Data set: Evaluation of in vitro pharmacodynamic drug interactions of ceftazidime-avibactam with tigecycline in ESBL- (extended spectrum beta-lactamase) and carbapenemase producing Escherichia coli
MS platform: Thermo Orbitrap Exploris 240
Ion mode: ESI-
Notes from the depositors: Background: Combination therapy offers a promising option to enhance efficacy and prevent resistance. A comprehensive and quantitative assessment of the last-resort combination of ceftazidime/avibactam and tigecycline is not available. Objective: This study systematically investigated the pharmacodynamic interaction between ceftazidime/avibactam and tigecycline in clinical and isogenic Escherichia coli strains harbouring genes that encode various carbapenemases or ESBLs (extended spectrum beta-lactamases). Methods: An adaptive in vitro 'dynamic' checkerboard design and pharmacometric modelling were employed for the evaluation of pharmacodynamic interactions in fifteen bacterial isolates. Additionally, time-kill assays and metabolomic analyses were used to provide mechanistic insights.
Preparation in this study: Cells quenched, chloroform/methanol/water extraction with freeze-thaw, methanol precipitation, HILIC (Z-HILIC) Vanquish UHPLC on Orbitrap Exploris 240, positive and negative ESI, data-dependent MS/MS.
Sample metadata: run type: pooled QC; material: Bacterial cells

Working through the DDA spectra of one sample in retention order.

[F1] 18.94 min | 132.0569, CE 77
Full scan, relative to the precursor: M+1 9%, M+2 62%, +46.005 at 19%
50.069 17%
67.030 41% (C3H3N2- (loss of C4H3N))
91.030 71% (C5H3N2- (loss of C2H3N))
105.046 27% (C6H5N2- (loss of HCN))
132.057 100% (precursor)
Ion C7H6N3-, likely [M-H]- of C7H7N3; structure open. Estimated probability 0.98.
Ranked candidates for C7H7N3 [M-H]-: 4-(1H-imidazol-5-yl)but-3-enenitrile, N#CCC=Cc1cnc[nH]1, p=0.05; 3-(cyanomethyl)pentanedinitrile, N#CCC(CC#N)CC#N, p=0.05; 1-(1H-pyrrol-2-yl)imidazole, c1c[nH]c(-n2ccnc2)c1, p=0.04; other, p=0.86

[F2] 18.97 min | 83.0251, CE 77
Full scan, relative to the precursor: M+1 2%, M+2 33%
40.019 8% (C2H2N- (loss of HNCO))
41.013 5%
41.015 31%
41.999 9% (CNO- (loss of C2H3N))
68.002 5% (C2N2O-•)
69.036 3%
83.025 100% (precursor)
The ion is C3H3N2O-. Estimated probability 0.99.

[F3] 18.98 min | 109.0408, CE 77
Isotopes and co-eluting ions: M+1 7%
50.004 8% (C3N- (loss of C2H5NO))
58.030 9%
67.030 100% (C3H3N2- (loss of C2H2O))
72.891 7%
82.030 24% (C4H4NO- (loss of HCN))
105.047 6%
109.041 56% (precursor)
Ion C5H5N2O-, likely [M-H]- of C5H6N2O; structure open. Estimated probability 0.99.
Ranked candidates for C5H6N2O [M-H]-: N-[(Z)-2-cyanoethenyl]acetamide, CC(=O)NC=CC#N, p=0.31; N-(1-cyanoethenyl)acetamide, C=C(C#N)NC(C)=O, p=0.12; 1-Acetylimidazole, CC(=O)n1ccnc1, p=0.04; other, p=0.53
